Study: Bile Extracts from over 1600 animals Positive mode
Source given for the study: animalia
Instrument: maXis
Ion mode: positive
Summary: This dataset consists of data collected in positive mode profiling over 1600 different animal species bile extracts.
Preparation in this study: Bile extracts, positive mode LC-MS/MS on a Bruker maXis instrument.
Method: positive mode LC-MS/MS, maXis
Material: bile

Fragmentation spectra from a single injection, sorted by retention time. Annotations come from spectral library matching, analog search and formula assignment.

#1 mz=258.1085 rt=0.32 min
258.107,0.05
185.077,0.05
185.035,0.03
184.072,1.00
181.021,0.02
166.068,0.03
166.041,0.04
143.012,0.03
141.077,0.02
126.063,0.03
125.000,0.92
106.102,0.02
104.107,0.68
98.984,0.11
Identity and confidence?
Composition C8H21NO6P+; not identified further. Confidence 1.00.
Peak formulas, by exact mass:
- 98.984 H4O4P+
- 104.107 C5H14NO+
- 125.000 C2H6O4P+
- 184.072 C5H15NO4P+ (C3H6O2 lost)
- 258.107 precursor

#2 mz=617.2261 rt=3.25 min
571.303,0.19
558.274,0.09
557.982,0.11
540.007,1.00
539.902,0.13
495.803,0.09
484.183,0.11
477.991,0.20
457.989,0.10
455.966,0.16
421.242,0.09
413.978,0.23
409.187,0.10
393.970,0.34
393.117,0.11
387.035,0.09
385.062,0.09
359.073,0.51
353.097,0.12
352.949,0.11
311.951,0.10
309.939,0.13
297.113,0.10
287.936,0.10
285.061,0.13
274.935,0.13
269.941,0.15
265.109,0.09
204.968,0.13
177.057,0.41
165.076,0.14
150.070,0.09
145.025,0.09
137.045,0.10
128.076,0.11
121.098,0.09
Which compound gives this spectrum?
Unassigned.

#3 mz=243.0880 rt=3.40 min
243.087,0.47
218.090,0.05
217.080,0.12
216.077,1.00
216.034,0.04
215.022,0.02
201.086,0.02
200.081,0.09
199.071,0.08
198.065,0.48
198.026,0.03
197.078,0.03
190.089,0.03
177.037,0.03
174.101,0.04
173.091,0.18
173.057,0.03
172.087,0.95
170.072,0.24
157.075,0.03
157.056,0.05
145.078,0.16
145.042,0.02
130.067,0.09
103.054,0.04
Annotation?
Putatively lumichrome (C12H10N4O2, [M+H]+): Cc1cc2nc3c(=O)[nH]c(=O)[nH]c3nc2cc1C.
Peak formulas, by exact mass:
- 103.054 C8H7+
- 170.072 C10H8N3+ (C2H3NO2 lost)
- 172.087 C10H10N3+ (C2HNO2 lost)
- 198.065 C11H8N3O+ (CH3NO lost)
- 200.081 C11H10N3O+ (HNCO lost)
- 216.077 C11H10N3O2+ (HCN lost)
- 243.087 precursor

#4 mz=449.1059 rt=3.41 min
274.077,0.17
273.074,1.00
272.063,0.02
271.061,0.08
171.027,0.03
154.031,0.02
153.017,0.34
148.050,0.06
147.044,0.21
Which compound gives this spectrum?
Composition C21H21O11+; not identified further. Confidence 0.98.
Peak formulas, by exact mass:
- 147.044 C9H7O2+
- 153.017 C7H5O4+
- 271.061 C15H11O5+
- 273.074 C15H13O5+

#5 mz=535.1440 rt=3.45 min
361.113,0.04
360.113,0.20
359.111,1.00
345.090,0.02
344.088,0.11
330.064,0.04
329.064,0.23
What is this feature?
C25H27O13+; most likely C25H26O13 as [M+H]+. No structure assigned. Confidence 0.98.
Peak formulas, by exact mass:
- 329.064 C17H13O7+
- 344.088 C18H16O7+•
- 359.111 C19H19O7+

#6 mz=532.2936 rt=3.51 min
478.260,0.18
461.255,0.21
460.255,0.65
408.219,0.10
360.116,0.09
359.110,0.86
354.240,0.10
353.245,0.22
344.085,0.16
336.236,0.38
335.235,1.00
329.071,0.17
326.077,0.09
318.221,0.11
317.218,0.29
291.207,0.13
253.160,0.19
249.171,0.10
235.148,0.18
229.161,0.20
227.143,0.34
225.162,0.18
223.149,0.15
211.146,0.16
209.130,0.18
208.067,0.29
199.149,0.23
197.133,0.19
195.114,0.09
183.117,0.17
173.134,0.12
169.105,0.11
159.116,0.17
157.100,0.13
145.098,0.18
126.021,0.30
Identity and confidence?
C26H46NO8S+; most likely C26H45NO8S as [M+H]+. No structure assigned. Confidence 0.92.
Peak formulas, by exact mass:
- 126.021 C2H8NO3S+
- 157.100 C12H13+
- 159.116 C12H15+
- 169.105 C10H17S+
- 183.117 C14H15+
- 197.133 C15H17+
- 211.146 C16H19+
- 223.149 C14H23S+
- 227.143 C16H19O+
- 229.161 C13H25OS+
- 235.148 C18H19+
- 253.160 C15H25OS+
- 335.235 C24H31O+
- 353.245 C24H33O2+
- 354.240 C23H32NO2+
- 461.255 C23H41O7S+ (C3H5NO lost)
- 478.260 C26H40NO5S+ (3 H2O lost)
Structure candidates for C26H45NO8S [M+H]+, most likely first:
- 4% CC(CCC(=O)NCCS(=O)(=O)O)C1CCC2(O)C3C(O)CC4CC(O)CC(O)C4(C)C3CCC12C
- 3% CC(CCC(=O)NCCS(=O)(=O)O)C1CCC2C3C(O)C(O)C4CC(O)CCC4(C)C3CC(O)C12C (in silico)
- 3% CC(CCC(=O)NCCS(=O)(=O)O)C1CCC2C3C(O)CC4CC(O)CC(O)C4(C)C3CC(O)C12C (in silico)
- 90% other

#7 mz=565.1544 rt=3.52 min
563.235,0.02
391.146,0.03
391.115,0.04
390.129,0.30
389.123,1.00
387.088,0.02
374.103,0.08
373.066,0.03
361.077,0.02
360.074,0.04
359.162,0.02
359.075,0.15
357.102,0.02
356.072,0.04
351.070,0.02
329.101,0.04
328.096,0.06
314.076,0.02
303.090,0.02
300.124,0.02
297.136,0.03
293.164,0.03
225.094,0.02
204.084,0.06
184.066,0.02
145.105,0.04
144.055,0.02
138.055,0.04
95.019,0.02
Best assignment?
C26H29O14+; most likely C26H28O14 as [M+H]+. No structure assigned. Confidence 0.90.
Peak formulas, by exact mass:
- 359.075 C18H15O8+
- 389.123 C20H21O8+

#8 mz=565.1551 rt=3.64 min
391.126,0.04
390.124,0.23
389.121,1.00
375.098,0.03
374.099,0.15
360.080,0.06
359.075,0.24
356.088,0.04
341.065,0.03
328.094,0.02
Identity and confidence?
C26H29O14+; most likely C26H28O14 as [M+H]+. No structure assigned. Confidence 0.96.
Peak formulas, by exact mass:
- 359.075 C18H15O8+
- 374.099 C19H18O8+•
- 389.121 C20H21O8+

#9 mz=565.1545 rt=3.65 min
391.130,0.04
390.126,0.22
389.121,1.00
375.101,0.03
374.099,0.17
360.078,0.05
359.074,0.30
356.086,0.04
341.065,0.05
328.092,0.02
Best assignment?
C26H29O14+; most likely C26H28O14 as [M+H]+. No structure assigned. Confidence 0.96.
Peak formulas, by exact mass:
- 341.065 C18H13O7+
- 359.074 C18H15O8+
- 374.099 C19H18O8+•
- 389.121 C20H21O8+

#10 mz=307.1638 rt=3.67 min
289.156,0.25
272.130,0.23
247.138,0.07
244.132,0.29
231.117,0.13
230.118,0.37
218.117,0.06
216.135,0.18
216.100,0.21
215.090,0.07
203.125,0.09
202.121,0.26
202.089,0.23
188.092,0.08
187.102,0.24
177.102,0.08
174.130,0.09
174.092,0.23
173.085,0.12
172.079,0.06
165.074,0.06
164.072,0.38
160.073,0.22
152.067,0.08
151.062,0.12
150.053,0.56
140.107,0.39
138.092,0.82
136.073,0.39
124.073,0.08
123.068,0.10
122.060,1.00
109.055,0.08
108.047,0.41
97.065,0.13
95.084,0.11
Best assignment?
Composition C16H23N2O4+; not identified further. Confidence 0.96.
Peak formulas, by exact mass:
- 97.065 C6H9O+
- 122.060 C7H8NO+
- 138.092 C8H12NO+
- 140.107 C8H14NO+
- 151.062 C8H9NO2+•
- 174.092 C11H12NO+
- 177.102 C10H13N2O+
- 188.092 C8H14NO4+
- 202.121 C13H16NO+
- 216.100 C13H14NO2+ (C3H9NO2 lost)
- 218.117 C13H16NO2+ (C3H7NO2 lost)
- 230.118 C14H16NO2+ (C2H7NO2 lost)
- 244.132 C15H18NO2+ (CH5NO2 lost)
- 289.156 C16H21N2O3+ (H2O lost)

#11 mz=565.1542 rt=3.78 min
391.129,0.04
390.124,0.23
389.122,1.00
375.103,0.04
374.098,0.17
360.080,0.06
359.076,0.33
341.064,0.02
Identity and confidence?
C26H29O14+; most likely C26H28O14 as [M+H]+. No structure assigned. Confidence 0.96.
Peak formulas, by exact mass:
- 359.076 C18H15O8+
- 374.098 C19H18O8+•
- 389.122 C20H21O8+

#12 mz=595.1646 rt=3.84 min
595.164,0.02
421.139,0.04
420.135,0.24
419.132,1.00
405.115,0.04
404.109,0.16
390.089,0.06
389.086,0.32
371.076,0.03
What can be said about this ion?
Composition C27H31O15+; not identified further. Confidence 0.99.
Peak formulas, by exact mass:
- 389.086 C19H17O9+
- 404.109 C20H20O9+•
- 419.132 C21H23O9+
- 595.164 precursor

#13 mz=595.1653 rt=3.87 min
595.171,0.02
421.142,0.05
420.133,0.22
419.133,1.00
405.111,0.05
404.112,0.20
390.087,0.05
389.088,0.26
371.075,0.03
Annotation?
Composition C27H31O15+; not identified further. Confidence 0.99.
Peak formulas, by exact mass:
- 389.088 C19H17O9+
- 404.112 C20H20O9+•
- 419.133 C21H23O9+
- 595.171 precursor

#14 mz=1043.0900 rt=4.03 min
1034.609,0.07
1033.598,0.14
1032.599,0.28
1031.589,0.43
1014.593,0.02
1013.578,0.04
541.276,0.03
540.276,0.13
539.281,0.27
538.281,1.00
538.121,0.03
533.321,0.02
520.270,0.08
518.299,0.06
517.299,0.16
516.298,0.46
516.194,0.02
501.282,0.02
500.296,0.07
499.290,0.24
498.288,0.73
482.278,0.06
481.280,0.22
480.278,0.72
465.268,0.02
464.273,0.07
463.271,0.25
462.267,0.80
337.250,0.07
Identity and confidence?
No confident match or formula.

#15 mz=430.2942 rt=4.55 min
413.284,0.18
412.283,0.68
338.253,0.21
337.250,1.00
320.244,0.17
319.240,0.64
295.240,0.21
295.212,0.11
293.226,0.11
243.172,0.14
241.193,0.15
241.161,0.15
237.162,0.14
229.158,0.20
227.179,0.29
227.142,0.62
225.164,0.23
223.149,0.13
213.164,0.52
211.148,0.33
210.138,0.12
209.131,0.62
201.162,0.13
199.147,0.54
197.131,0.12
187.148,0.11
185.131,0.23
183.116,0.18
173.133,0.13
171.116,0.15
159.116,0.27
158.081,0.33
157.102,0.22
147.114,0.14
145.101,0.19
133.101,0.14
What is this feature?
Composition C26H40NO4+; not identified further. Confidence 1.00.
Peak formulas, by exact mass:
- 133.101 C10H13+
- 145.101 C11H13+
- 158.081 C7H12NO3+
- 159.116 C12H15+
- 171.116 C13H15+
- 173.133 C13H17+
- 183.116 C14H15+
- 185.131 C14H17+
- 187.148 C14H19+
- 197.131 C15H17+
- 199.147 C15H19+
- 201.162 C15H21+
- 209.131 C16H17+
- 211.148 C16H19+
- 213.164 C16H21+
- 225.164 C17H21+
- 227.142 C16H19O+
- 227.179 C17H23+
- 229.158 C16H21O+
- 237.162 C18H21+
- 241.193 C18H25+
- 243.172 C17H23O+
- 293.226 C22H29+
- 295.212 C17H29NO3+•
- 295.240 C22H31+
- 319.240 C24H31+
- 337.250 C24H33O+ (C2H7NO3 lost)
- 412.283 C26H38NO3+ (H2O lost)

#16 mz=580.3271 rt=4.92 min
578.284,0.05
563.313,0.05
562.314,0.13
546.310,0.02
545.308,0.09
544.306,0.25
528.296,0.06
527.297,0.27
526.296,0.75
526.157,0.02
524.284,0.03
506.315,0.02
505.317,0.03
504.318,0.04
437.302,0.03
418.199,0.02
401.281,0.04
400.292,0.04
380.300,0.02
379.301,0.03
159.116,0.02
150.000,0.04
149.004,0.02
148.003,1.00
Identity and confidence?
Level 3: related to the [M+Na]+ ion of (((3a,7a,14a)-3,7,14-trihydroxy-24-oxocholan-24-yl)amino)ethanesulfonic acid, CC(CCC(=O)NCCS(=O)(=O)O)C1CCC2(O)C3C(O)CC4CC(O)CCC4(C)C3CCC12C, with +C3H6 (+42.0470 Da). 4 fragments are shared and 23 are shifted. That gives C29H51NO7S ([M+Na]+). The formula is firmer than the structure.
Peak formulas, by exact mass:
- 159.116 C12H15+
- 506.315 C25H48NO7S+ (C4H3Na lost)
- 562.314 C29H49NNaO6S+ (H2O lost)

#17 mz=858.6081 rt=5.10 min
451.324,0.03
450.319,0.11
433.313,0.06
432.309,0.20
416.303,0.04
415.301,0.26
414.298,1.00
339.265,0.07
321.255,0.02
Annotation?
No annotation.

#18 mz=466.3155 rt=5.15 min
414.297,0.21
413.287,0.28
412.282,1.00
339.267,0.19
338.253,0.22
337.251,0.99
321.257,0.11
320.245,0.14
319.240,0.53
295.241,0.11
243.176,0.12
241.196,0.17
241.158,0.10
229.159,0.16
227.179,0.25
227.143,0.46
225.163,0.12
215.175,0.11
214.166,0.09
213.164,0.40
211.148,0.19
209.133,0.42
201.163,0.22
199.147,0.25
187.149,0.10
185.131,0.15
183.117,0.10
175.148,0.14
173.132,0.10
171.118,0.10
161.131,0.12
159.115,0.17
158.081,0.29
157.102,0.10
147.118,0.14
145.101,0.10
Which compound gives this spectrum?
Level 2: glycocholic acid | C26H43NO6 | [M+H]+ | CC(CCC(=O)NCC(=O)O)C1CCC2C3C(O)CC4CC(O)CCC4(C)C3CC(O)C12C No standard was run, so an isomer is possible.
Peak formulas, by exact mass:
- 145.101 C11H13+
- 158.081 C7H12NO3+ (piece *C(C)CCC(=O)NCC(=O)O)
- 159.115 C12H15+
- 161.131 C12H17+
- 173.132 C13H17+
- 183.117 C14H15+
- 185.131 C14H17+
- 199.147 C15H19+
- 201.163 C15H21+
- 209.133 C16H17+
- 211.148 C16H19+
- 213.164 C16H21+
- 225.163 C17H21+
- 227.143 C16H19O+
- 227.179 C17H23+
- 229.159 C16H21O+
- 241.158 C17H21O+
- 241.196 C18H25+
- 319.240 C24H31+
- 337.251 C24H33O+
- 412.282 C26H38NO3+ (3 H2O lost)
